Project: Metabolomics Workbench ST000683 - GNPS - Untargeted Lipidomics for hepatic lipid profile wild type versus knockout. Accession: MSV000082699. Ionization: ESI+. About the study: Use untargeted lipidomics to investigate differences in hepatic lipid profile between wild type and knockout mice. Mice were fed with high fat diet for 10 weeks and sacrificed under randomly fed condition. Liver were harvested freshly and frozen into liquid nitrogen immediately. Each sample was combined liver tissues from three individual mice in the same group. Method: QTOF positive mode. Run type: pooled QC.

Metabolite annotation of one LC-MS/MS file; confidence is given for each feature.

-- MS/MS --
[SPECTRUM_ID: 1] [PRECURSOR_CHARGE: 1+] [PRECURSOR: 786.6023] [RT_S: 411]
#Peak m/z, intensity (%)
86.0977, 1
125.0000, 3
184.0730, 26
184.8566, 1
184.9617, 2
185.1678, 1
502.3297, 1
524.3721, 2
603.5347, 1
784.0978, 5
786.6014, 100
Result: Lipid: PC 36:2 (C44H84NO8P, [M+H]+). Only the total of carbons and double bonds is known.
Fragment ions: m/z 125.0000 C2H6O4P+; m/z 184.0730 C5H15NO4P+; m/z 524.3721 C26H55NO7P+; m/z 786.6014 C44H85NO8P+ precursor

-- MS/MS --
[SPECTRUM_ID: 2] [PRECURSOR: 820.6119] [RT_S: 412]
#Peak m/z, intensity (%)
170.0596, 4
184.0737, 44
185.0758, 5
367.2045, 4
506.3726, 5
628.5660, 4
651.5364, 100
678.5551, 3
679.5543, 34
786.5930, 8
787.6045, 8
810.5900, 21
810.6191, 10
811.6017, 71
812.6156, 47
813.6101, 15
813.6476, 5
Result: Unknown.

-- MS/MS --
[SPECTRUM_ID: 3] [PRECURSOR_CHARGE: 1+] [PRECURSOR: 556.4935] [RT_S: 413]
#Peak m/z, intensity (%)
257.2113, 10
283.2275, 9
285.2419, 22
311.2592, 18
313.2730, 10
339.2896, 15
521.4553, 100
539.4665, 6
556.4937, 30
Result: DG 30:1, C33H62O5, [M+NH4]+; diacylglycerol by its class-specific fragments. Sum composition; the individual chains are not resolved.
Fragment ions: m/z 257.2113 C15H29O3+; m/z 283.2275 C17H31O3+; m/z 285.2419 C17H33O3+; m/z 311.2592 C19H35O3+; m/z 313.2730 C19H37O3+; m/z 339.2896 C21H39O3+; m/z 521.4553 C33H61O4+ (loss of H2O + NH3); m/z 539.4665 C33H63O5+ (loss of NH3); m/z 556.4937 C33H66NO5+ precursor

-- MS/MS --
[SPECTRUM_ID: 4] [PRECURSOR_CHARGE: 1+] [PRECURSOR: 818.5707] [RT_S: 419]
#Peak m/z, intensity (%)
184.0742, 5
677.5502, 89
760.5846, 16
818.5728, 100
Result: The ion is C47H81NO8P+. Likely class: Glycerophospholipids.
Fragment ions: m/z 184.0742 C5H15NO4P+; m/z 677.5502 C45H73O4+; m/z 818.5728 C47H81NO8P+ precursor

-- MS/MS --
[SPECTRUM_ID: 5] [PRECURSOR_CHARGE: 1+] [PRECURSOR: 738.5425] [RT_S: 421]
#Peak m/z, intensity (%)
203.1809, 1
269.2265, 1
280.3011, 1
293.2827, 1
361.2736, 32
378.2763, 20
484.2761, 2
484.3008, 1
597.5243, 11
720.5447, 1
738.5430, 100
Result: Likely formula C42H76NO7P ([M+H]+, ion C42H77NO7P+). Likely class: Glycerophospholipids.
Fragment ions: m/z 293.2827 C20H37O+; m/z 361.2736 C23H37O3+; m/z 378.2763 C19H41NO4P+; m/z 597.5243 C40H69O3+; m/z 738.5430 C42H77NO7P+ precursor

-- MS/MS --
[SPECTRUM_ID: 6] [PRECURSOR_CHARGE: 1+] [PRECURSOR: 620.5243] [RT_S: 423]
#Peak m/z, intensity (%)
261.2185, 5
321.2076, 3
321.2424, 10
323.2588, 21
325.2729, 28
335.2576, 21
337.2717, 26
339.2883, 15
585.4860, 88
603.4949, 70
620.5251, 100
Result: diacylglycerol; DG 35:4; C38H66O5; [M+NH4]+.
Fragment ions: m/z 321.2424 C20H33O3+; m/z 323.2588 C20H35O3+; m/z 325.2729 C20H37O3+; m/z 335.2576 C21H35O3+; m/z 337.2717 C21H37O3+; m/z 339.2883 C21H39O3+; m/z 585.4860 C38H65O4+ (loss of H2O + NH3); m/z 603.4949 C38H67O5+ (loss of NH3); m/z 620.5251 C38H70NO5+ precursor

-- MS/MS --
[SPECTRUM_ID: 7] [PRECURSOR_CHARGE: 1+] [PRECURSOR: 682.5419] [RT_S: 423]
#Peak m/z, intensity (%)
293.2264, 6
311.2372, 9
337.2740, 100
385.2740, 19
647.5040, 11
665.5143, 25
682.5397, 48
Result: Level 3: DG 18:2_22:6 | C43H68O5 | [M+NH4]+. Double-bond positions are not determined.
Fragment ions: m/z 293.2264 C22H29+; m/z 311.2372 C22H31O+; m/z 337.2740 C21H37O3+; m/z 385.2740 C25H37O3+; m/z 647.5040 C43H67O4+ (loss of H2O + NH3); m/z 665.5143 C43H69O5+ (loss of NH3); m/z 682.5397 C43H72NO5+ precursor

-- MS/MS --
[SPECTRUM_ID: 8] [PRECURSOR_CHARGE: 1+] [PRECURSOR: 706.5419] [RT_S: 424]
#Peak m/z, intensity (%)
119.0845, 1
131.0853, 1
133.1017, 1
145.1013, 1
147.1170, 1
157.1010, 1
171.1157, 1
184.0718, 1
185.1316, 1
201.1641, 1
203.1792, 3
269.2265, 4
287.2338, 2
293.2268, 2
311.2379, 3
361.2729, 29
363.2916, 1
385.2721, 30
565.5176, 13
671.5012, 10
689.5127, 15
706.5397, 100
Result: Best ion formula, uncertain: C45H72NO5+.
Fragment ions: m/z 133.1017 C10H13+; m/z 201.1641 C15H21+; m/z 203.1792 C15H23+; m/z 269.2265 C20H29+; m/z 293.2268 C22H29+; m/z 311.2379 C22H31O+; m/z 361.2729 C23H37O3+; m/z 385.2721 C25H37O3+; m/z 671.5012 C45H67O4+ (loss of H2O + NH3); m/z 689.5127 C45H69O5+ (loss of NH3); m/z 706.5397 C45H72NO5+ precursor

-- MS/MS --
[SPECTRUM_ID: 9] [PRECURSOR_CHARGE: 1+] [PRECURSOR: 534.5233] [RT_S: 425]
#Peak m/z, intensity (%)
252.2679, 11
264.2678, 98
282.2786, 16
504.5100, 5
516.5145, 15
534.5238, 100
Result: The ion is C35H68NO2+. Likely class: Sphingolipids.
Fragment ions: m/z 252.2679 C17H34N+; m/z 264.2678 C18H34N+; m/z 282.2786 C18H36NO+; m/z 516.5145 C35H66NO+ (loss of H2O); m/z 534.5238 C35H68NO2+ precursor

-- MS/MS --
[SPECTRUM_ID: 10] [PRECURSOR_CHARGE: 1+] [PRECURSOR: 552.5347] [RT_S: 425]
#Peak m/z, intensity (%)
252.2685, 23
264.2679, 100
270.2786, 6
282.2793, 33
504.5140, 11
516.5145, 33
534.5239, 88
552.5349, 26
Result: Head-group and chain ions give ceramide: Cer 18:1;O2/17:0, C35H69NO3, [M+H]+. Double-bond positions are not determined.
Fragment ions: m/z 252.2685 C17H34N+; m/z 264.2679 C18H34N+; m/z 270.2786 C17H36NO+; m/z 282.2793 C18H36NO+; m/z 504.5140 C34H66NO+ (loss of CH4O2); m/z 516.5145 C35H66NO+ (loss of 2 H2O); m/z 534.5239 C35H68NO2+ (loss of H2O); m/z 552.5349 C35H70NO3+ precursor

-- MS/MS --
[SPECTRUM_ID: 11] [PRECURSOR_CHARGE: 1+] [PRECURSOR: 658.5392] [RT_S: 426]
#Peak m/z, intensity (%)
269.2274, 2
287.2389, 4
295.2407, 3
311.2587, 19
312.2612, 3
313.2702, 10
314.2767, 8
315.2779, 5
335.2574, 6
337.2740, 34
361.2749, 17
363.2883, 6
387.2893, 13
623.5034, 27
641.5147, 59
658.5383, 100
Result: DG 38:6, C41H68O5, [M+NH4]+; diacylglycerol by its class-specific fragments.
Fragment ions: m/z 287.2389 C20H31O+; m/z 295.2407 C22H31+; m/z 311.2587 C19H35O3+; m/z 335.2574 C21H35O3+; m/z 337.2740 C21H37O3+; m/z 361.2749 C23H37O3+; m/z 363.2883 C23H39O3+; m/z 387.2893 C25H39O3+; m/z 623.5034 C41H67O4+ (loss of H2O + NH3); m/z 641.5147 C41H69O5+ (loss of NH3); m/z 658.5383 C41H72NO5+ precursor

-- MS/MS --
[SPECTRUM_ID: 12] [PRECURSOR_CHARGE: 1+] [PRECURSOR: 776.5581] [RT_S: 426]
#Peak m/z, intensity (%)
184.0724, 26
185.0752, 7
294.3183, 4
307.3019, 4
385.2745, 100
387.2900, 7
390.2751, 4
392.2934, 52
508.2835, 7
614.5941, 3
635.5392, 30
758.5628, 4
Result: The ion is C45H79NO7P+. Likely class: Glycerophospholipids.
Fragment ions: m/z 184.0724 C5H15NO4P+; m/z 385.2745 C25H37O3+; m/z 387.2900 C25H39O3+; m/z 508.2835 C27H43NO6P+; m/z 635.5392 C43H71O3+

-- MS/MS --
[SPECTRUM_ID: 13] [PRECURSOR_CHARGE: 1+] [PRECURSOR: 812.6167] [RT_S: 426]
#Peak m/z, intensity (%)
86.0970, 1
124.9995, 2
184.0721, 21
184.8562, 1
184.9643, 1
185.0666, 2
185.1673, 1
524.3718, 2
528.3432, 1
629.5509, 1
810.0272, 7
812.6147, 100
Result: Fragments are those of a phosphatidylcholine. Mass fits PC 38:3, C46H86NO8P, as [M+H]+. Sum composition; the individual chains are not resolved.
Fragment ions: m/z 86.0970 C5H12N+; m/z 124.9995 C2H6O4P+; m/z 184.0721 C9H12O4+•; m/z 524.3718 C26H55NO7P+; m/z 528.3432 C28H51NO6P+; m/z 812.6147 C46H87NO8P+ precursor

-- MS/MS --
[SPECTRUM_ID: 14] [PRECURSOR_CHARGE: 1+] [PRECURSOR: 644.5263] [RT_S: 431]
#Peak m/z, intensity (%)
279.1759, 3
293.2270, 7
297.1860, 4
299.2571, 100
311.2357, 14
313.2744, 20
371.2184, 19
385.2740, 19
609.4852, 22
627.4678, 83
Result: Head-group and chain ions give diacylglycerol: DG 15:0_22:6, C40H66O5, [M+NH4]+. Chain lengths come from the fragments; sn-positions and double-bond positions are open.
Fragment ions: m/z 293.2270 C22H29+; m/z 299.2571 C18H35O3+; m/z 311.2357 C22H31O+; m/z 313.2744 C19H37O3+; m/z 385.2740 C25H37O3+; m/z 609.4852 C40H65O4+ (loss of H2O + NH3)

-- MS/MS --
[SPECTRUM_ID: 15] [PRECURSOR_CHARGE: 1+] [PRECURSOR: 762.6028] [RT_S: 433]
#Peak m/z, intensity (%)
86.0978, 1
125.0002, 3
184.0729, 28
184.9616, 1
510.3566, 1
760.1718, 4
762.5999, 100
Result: Lipid: PC 34:0 (C42H84NO8P, [M+H]+). Only the total of carbons and double bonds is known.
Fragment ions: m/z 125.0002 C2H6O4P+; m/z 184.0729 C5H15NO4P+; m/z 510.3566 C25H53NO7P+; m/z 762.5999 C42H85NO8P+ precursor

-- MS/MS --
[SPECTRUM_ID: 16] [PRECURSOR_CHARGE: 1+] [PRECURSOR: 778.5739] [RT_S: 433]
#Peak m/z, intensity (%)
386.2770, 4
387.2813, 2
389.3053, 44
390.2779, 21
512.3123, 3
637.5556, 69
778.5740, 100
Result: Likely formula C45H80NO7P ([M+H]+, ion C45H81NO7P+). Likely class: Glycerophospholipids.
Fragment ions: m/z 389.3053 C25H41O3+; m/z 512.3123 C27H47NO6P+; m/z 637.5556 C43H73O3+; m/z 778.5740 C45H81NO7P+ precursor

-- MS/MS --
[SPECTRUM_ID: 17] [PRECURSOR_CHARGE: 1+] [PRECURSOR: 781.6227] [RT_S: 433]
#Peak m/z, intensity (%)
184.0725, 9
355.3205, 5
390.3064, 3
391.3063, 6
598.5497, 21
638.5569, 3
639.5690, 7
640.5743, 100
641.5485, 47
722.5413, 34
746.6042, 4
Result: [M+Na]+ of SM 38:1;O2, C43H87N2O6P.
Fragment ions: m/z 640.5743 C37H80NNaO3P+; m/z 722.5413 C40H78NNaO6P+ (loss of C3H9N)

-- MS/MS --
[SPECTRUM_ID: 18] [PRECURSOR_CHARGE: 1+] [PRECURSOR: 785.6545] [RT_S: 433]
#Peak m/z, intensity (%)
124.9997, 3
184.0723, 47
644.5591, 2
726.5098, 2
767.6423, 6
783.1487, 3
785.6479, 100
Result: SM 40:2;O2, C45H89N2O6P, [M+H]+; sphingomyelin by its class-specific fragments. Sum composition; the individual chains are not resolved.
Fragment ions: m/z 124.9997 C2H6O4P+; m/z 184.0723 C5H15NO4P+; m/z 767.6423 C45H88N2O5P+ (loss of H2O); m/z 785.6479 C45H90N2O6P+ precursor
